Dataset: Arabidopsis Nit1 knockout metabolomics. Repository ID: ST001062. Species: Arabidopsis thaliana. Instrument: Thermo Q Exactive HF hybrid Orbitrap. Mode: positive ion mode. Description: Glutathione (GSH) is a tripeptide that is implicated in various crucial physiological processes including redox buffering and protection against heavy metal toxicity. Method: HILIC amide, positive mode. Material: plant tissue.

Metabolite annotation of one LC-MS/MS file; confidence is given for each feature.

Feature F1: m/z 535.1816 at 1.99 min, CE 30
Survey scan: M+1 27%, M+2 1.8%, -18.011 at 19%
mz: 69.0337, int: 3
mz: 127.0391, int: 2
mz: 137.0598, int: 3
mz: 145.0286, int: 18 (C9H5O2+)
mz: 147.0444, int: 2
mz: 175.0399, int: 2
mz: 177.0548, int: 100 (C10H9O3+)
mz: 179.0700, int: 3
mz: 201.0548, int: 5 (C12H9O3+)
mz: 325.1076, int: 3
mz: 339.1075, int: 5 (C16H19O8+)
mz: 355.1184, int: 3
mz: 487.1606, int: 2
mz: 535.1803, int: 2 (precursor)
Ion formula C26H31O12+; adduct and structure open.

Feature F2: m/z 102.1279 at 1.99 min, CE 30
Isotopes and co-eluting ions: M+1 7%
mz: 56.0499, int: 1
mz: 58.0655, int: 8 (C3H8N+ (C3H8 lost))
mz: 60.0812, int: 1 (C3H10N+ (C3H6 lost))
mz: 72.0809, int: 3 (C4H10N+ (C2H6 lost))
mz: 74.0965, int: 18 (C4H12N+ (C2H4 lost))
mz: 85.0285, int: 1
mz: 102.1279, int: 100 (precursor)
C6H16N+; most likely C6H15N as [M+H]+. No structure assigned. Class: Organonitrogen compounds.
Chance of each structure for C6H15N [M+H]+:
  0.45 Triethylamine, CCN(CC)CC
  0.55 none of these

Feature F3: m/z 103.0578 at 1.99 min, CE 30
mz: 58.0656, int: 3
mz: 59.0690, int: 3
mz: 61.0109, int: 68 (C2H5S+ (C3H6 lost))
mz: 74.0965, int: 9
mz: 75.1000, int: 13
mz: 86.0598, int: 2
mz: 103.0578, int: 100 (precursor)
Ion formula C5H11S+; adduct and structure open. Possibly formed in the source.

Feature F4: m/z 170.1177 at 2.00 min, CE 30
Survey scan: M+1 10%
mz: 55.0546, int: 30 (C4H7+)
mz: 67.0544, int: 22 (C5H7+)
mz: 79.0543, int: 26 (C6H7+ (C3H9NO2 lost))
mz: 83.0856, int: 63 (C6H11+ (C3H5NO2 lost))
mz: 86.0602, int: 12 (C4H8NO+ (C5H8O lost))
mz: 93.0700, int: 17 (C7H9+ (C2H7NO2 lost))
mz: 97.1013, int: 97 (C7H13+ (C2H3NO2 lost))
mz: 107.0856, int: 80 (C8H11+ (CH5NO2 lost))
mz: 124.1123, int: 42 (C8H14N+ (CH2O2 lost))
mz: 125.0962, int: 100 (C8H13O+ (CH3NO lost))
mz: 135.0805, int: 46 (C9H11O+ (H2O + NH3 lost))
mz: 142.1228, int: 46 (C8H16NO+ (CO lost))
mz: 153.0912, int: 25 (C9H13O2+ (NH3 lost))
mz: 170.1179, int: 85 (precursor)
Ion formula C9H16NO2+; adduct and structure open.

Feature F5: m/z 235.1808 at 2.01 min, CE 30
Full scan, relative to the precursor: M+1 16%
mz: 81.0336, int: 5 (C5H5O+)
mz: 86.0965, int: 100 (C5H12N+)
mz: 162.0547, int: 3
mz: 174.0790, int: 8
mz: 176.0709, int: 1
mz: 189.1279, int: 1
mz: 207.0588, int: 9
mz: 217.1229, int: 1
mz: 218.0280, int: 2
mz: 235.1809, int: 39 (precursor)
C14H23N2O+; most likely C14H22N2O as [M+H]+. No structure assigned. Class: Benzene and substituted derivatives.

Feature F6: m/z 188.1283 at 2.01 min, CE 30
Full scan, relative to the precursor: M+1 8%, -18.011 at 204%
mz: 67.0543, int: 5 (C5H7+)
mz: 79.0544, int: 6 (C6H7+)
mz: 83.0857, int: 11 (C6H11+)
mz: 97.1013, int: 21 (C7H13+ (C2H5NO3 lost))
mz: 107.0856, int: 25 (C8H11+ (CH7NO3 lost))
mz: 110.0238, int: 7
mz: 124.1124, int: 16 (C8H14N+ (CH2O2 + H2O lost))
mz: 125.0963, int: 33 (C8H13O+ (CH5NO2 lost))
mz: 135.0805, int: 20 (C9H11O+ (2 H2O + NH3 lost))
mz: 142.1228, int: 20 (C8H16NO+ (CH2O2 lost))
mz: 152.1069, int: 6 (C9H14NO+ (2 H2O lost))
mz: 153.0910, int: 18 (C9H13O2+ (H2O + NH3 lost))
mz: 161.0293, int: 6
mz: 170.1177, int: 100 (C9H16NO2+ (H2O lost))
C9H18NO3+; most likely C9H17NO3 as [M+H]+. No structure assigned. Class: Fatty Acyls.
Chance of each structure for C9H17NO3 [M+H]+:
  0.35 9-amino-9-oxononanoic acid, NC(=O)CCCCCCCC(=O)O
  0.07 8-amino-7-oxononanoic acid, CC(N)C(=O)CCCCCC(=O)O
  0.05 8-amino-2-methyl-8-oxooctanoic acid, CC(CCCCCC(N)=O)C(=O)O
  0.53 none of these

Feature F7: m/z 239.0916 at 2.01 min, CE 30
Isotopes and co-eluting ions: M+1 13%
mz: 77.0387, int: 1
mz: 91.0543, int: 9 (C7H7+)
mz: 95.0492, int: 36 (C6H7O+)
mz: 105.0447, int: 2
mz: 109.0649, int: 3
mz: 119.0492, int: 41 (C8H7O+)
mz: 137.0597, int: 5 (C8H9O2+)
mz: 147.0441, int: 100 (C9H7O2+ (C3H8O3 lost))
mz: 151.0755, int: 4 (C9H11O2+ (C3H4O3 lost))
mz: 169.0857, int: 2
mz: 179.0703, int: 29 (C10H11O3+ (C2H4O2 lost))
mz: 207.0652, int: 1
mz: 221.0809, int: 1
mz: 239.0912, int: 5 (precursor)
Ion formula C12H15O5+; adduct and structure open.

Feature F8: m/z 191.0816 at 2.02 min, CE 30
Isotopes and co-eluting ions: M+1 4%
mz: 107.0856, int: 3
mz: 109.1013, int: 2
mz: 121.1016, int: 2
mz: 133.1015, int: 11
mz: 135.0805, int: 2
mz: 137.0962, int: 2
mz: 146.0602, int: 100 (C9H8NO+ (CH3NO lost))
mz: 147.1168, int: 2
mz: 149.1331, int: 2
mz: 173.1326, int: 3
mz: 174.0552, int: 25 (C10H8NO2+ (NH3 lost))
mz: 191.0833, int: 4 (precursor)
Ion formula C10H11N2O2+; adduct and structure open.
Chance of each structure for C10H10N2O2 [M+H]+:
  0.09 2-(2-hydroxy-3H-indol-3-yl)acetamide, NC(=O)CC1C(O)=Nc2ccccc21
  0.05 2-hydroxy-3,4-dihydroquinoline-4-carboxamide, NC(=O)C1CC(O)=Nc2ccccc21
  0.86 none of these

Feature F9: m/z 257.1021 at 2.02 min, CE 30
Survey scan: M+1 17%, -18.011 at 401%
mz: 57.0340, int: 1
mz: 60.9440, int: 1
mz: 91.0543, int: 12 (C7H7+)
mz: 93.0696, int: 4
mz: 95.0492, int: 34 (C6H7O+)
mz: 105.0332, int: 2
mz: 109.0654, int: 2
mz: 119.0494, int: 37 (C8H7O+)
mz: 137.0600, int: 8 (C8H9O2+)
mz: 147.0441, int: 100 (C9H7O2+)
mz: 151.0759, int: 3
mz: 179.0706, int: 35 (C10H11O3+ (C2H6O3 lost))
mz: 233.9813, int: 2
mz: 239.0906, int: 11 (C12H15O5+ (H2O lost))
C12H17O6+; most likely C12H16O6 as [M+H]+. No structure assigned.

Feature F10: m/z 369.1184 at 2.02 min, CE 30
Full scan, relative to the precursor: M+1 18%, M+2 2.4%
mz: 69.0336, int: 9 (C4H5O+)
mz: 81.0337, int: 7 (C5H5O+)
mz: 85.0284, int: 11 (C4H5O2+)
mz: 97.0286, int: 100 (C5H5O2+)
mz: 99.0441, int: 3
mz: 109.0284, int: 5 (C6H5O2+)
mz: 119.0494, int: 4 (C8H7O+)
mz: 127.0391, int: 15 (C6H7O3+)
mz: 145.0500, int: 3
mz: 147.0444, int: 5 (C9H7O2+)
mz: 175.0393, int: 28 (C10H7O3+)
mz: 176.0710, int: 3
mz: 207.0655, int: 81 (C11H11O4+)
mz: 369.1187, int: 8 (precursor)
Ion formula C17H21O9+; adduct and structure open. Class: Cinnamic acids and derivatives.

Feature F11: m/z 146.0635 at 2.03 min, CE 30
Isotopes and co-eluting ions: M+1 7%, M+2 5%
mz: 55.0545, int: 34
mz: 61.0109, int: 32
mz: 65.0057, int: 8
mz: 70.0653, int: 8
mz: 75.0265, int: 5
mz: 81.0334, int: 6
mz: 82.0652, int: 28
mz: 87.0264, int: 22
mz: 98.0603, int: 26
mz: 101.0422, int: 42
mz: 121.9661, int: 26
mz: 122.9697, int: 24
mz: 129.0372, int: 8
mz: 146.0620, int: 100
No confident match or formula.

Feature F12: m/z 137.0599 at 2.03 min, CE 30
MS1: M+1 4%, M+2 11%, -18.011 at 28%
mz: 55.0545, int: 7 (C4H7+ (C4H2O2 lost))
mz: 67.0543, int: 2 (C5H7+ (C3H2O2 lost))
mz: 73.0648, int: 9
mz: 81.0700, int: 2 (C6H9+ (C2O2 lost))
mz: 91.0542, int: 10 (C7H7+ (CH2O2 lost))
mz: 93.0699, int: 8 (C7H9+ (CO2 lost))
mz: 94.0411, int: 5 (C6H6O+•)
mz: 94.0649, int: 2
mz: 95.0492, int: 3 (C6H7O+ (C2H2O lost))
mz: 105.0336, int: 3 (C7H5O+ (CH4O lost))
mz: 109.1016, int: 5
mz: 122.0366, int: 19 (C7H6O2+•)
mz: 122.0727, int: 7
mz: 137.0598, int: 100 (precursor)
C8H9O2+; most likely C8H8O2 as [M+H]+. No structure assigned. Class: Benzene and substituted derivatives.
Chance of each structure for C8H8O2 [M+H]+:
  0.30 Phenylacetic acid, O=C(O)Cc1ccccc1
  0.06 2-Methoxytropone, COc1cccccc1=O
  0.04 Methyl benzoate, COC(=O)c1ccccc1
  0.60 none of these

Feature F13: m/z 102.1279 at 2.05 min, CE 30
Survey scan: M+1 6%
mz: 56.0498, int: 1
mz: 58.0654, int: 7 (C3H8N+ (C3H8 lost))
mz: 60.0809, int: 1 (C3H10N+ (C3H6 lost))
mz: 72.0809, int: 3 (C4H10N+ (C2H6 lost))
mz: 74.0965, int: 17 (C4H12N+ (C2H4 lost))
mz: 85.0285, int: 1
mz: 102.1278, int: 100 (precursor)
C6H16N+; most likely C6H15N as [M+H]+. No structure assigned. Class: Organonitrogen compounds.
Chance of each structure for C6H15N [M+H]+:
  0.45 Triethylamine, CCN(CC)CC
  0.55 none of these

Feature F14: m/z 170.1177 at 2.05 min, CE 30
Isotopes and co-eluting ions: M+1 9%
mz: 55.0546, int: 26 (C4H7+)
mz: 67.0544, int: 22 (C5H7+)
mz: 79.0543, int: 24 (C6H7+ (C3H9NO2 lost))
mz: 83.0856, int: 59 (C6H11+ (C3H5NO2 lost))
mz: 93.0701, int: 18 (C7H9+ (C2H7NO2 lost))
mz: 97.1013, int: 93 (C7H13+ (C2H3NO2 lost))
mz: 107.0856, int: 85 (C8H11+ (CH5NO2 lost))
mz: 109.1014, int: 12 (C8H13+ (CH3NO2 lost))
mz: 124.1122, int: 44 (C8H14N+ (CH2O2 lost))
mz: 125.0962, int: 100 (C8H13O+ (CH3NO lost))
mz: 135.0805, int: 47 (C9H11O+ (H2O + NH3 lost))
mz: 142.1228, int: 47 (C8H16NO+ (CO lost))
mz: 153.0911, int: 26 (C9H13O2+ (NH3 lost))
mz: 170.1180, int: 94 (precursor)
Ion formula C9H16NO2+; adduct and structure open.

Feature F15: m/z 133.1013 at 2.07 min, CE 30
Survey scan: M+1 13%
mz: 91.0544, int: 6 (C7H7+ (C3H6 lost))
mz: 93.0700, int: 2 (C7H9+ (C3H4 lost))
mz: 105.0700, int: 19 (C8H9+ (C2H4 lost))
mz: 115.0544, int: 1
mz: 117.0698, int: 1 (C9H9+ (CH4 lost))
mz: 118.0780, int: 3 (C9H10+•)
mz: 131.0857, int: 3
mz: 133.1013, int: 100 (precursor)
Ion formula C10H13+; adduct and structure open.

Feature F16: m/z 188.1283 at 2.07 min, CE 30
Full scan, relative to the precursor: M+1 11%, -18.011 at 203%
mz: 55.0547, int: 4
mz: 67.0545, int: 4
mz: 79.0544, int: 6 (C6H7+)
mz: 83.0856, int: 8 (C6H11+)
mz: 97.1013, int: 20 (C7H13+ (C2H5NO3 lost))
mz: 107.0857, int: 23 (C8H11+ (CH7NO3 lost))
mz: 110.0240, int: 5
mz: 124.1123, int: 16 (C8H14N+ (CH2O2 + H2O lost))
mz: 125.0963, int: 29 (C8H13O+ (CH5NO2 lost))
mz: 135.0805, int: 20 (C9H11O+ (2 H2O + NH3 lost))
mz: 142.1228, int: 20 (C8H16NO+ (CH2O2 lost))
mz: 152.1075, int: 6 (C9H14NO+ (2 H2O lost))
mz: 153.0911, int: 16 (C9H13O2+ (H2O + NH3 lost))
mz: 170.1177, int: 100 (C9H16NO2+ (H2O lost))
C9H18NO3+; most likely C9H17NO3 as [M+H]+. No structure assigned. Class: Fatty Acyls.
Chance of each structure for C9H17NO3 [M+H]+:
  0.35 9-amino-9-oxononanoic acid, NC(=O)CCCCCCCC(=O)O
  0.07 8-amino-7-oxononanoic acid, CC(N)C(=O)CCCCCC(=O)O
  0.05 8-amino-2-methyl-8-oxooctanoic acid, CC(CCCCCC(N)=O)C(=O)O
  0.53 none of these

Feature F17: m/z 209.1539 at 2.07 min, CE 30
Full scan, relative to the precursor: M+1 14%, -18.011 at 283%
mz: 81.0700, int: 9 (C6H9+)
mz: 107.0857, int: 22 (C8H11+)
mz: 109.0650, int: 42 (C7H9O+)
mz: 109.1015, int: 10 (C8H13+)
mz: 121.0649, int: 7 (C8H9O+ (C5H12O lost))
mz: 121.1013, int: 15 (C9H13+ (C4H8O2 lost))
mz: 133.1013, int: 100 (C10H13+ (C3H8O2 lost))
mz: 135.0806, int: 34 (C9H11O+ (C4H10O lost))
mz: 137.0963, int: 91 (C9H13O+ (C4H8O lost))
mz: 149.0600, int: 12
mz: 149.1327, int: 23 (C11H17+ (C2H4O2 lost))
mz: 173.1324, int: 14 (C13H17+ (2 H2O lost))
mz: 191.1433, int: 27 (C13H19O+ (H2O lost))
mz: 209.1530, int: 17 (precursor)
Ion formula C13H21O2+; adduct and structure open.

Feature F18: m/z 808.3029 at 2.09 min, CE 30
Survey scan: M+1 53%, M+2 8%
mz: 69.0337, int: 4
mz: 127.0389, int: 4
mz: 137.0598, int: 4 (C8H9O2+)
mz: 145.0284, int: 10 (C9H5O2+)
mz: 177.0547, int: 100 (C10H9O3+)
mz: 179.0703, int: 5 (C10H11O3+)
mz: 201.0547, int: 9 (C12H9O3+)
mz: 321.0984, int: 4
mz: 325.1069, int: 9 (C19H17O5+)
mz: 339.1075, int: 5 (C16H19O8+)
mz: 355.1177, int: 10 (C20H19O6+)
mz: 487.1599, int: 8 (C25H27O10+)
mz: 517.1718, int: 4 (C26H29O11+)
mz: 535.1810, int: 19 (C26H31O12+)
C38H50NO18+; most likely C38H46O18 as [M+NH4]+. No structure assigned.

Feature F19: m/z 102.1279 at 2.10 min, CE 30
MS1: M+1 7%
mz: 56.0497, int: 1
mz: 58.0655, int: 8 (C3H8N+ (C3H8 lost))
mz: 72.0808, int: 3 (C4H10N+ (C2H6 lost))
mz: 74.0965, int: 19 (C4H12N+ (C2H4 lost))
mz: 102.1278, int: 100 (precursor)
C6H16N+; most likely C6H15N as [M+H]+. No structure assigned. Class: Organonitrogen compounds.
Chance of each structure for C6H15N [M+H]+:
  0.45 Triethylamine, CCN(CC)CC
  0.55 none of these

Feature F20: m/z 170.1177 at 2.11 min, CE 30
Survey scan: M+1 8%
mz: 55.0546, int: 28 (C4H7+)
mz: 67.0545, int: 23 (C5H7+)
mz: 79.0544, int: 25 (C6H7+ (C3H9NO2 lost))
mz: 83.0856, int: 60 (C6H11+ (C3H5NO2 lost))
mz: 86.0601, int: 12 (C4H8NO+ (C5H8O lost))
mz: 93.0700, int: 16 (C7H9+ (C2H7NO2 lost))
mz: 97.1013, int: 97 (C7H13+ (C2H3NO2 lost))
mz: 107.0856, int: 78 (C8H11+ (CH5NO2 lost))
mz: 124.1123, int: 40 (C8H14N+ (CH2O2 lost))
mz: 125.0963, int: 100 (C8H13O+ (CH3NO lost))
mz: 135.0806, int: 40 (C9H11O+ (H2O + NH3 lost))
mz: 142.1228, int: 43 (C8H16NO+ (CO lost))
mz: 153.0912, int: 23 (C9H13O2+ (NH3 lost))
mz: 170.1178, int: 80 (precursor)
Ion formula C9H16NO2+; adduct and structure open.
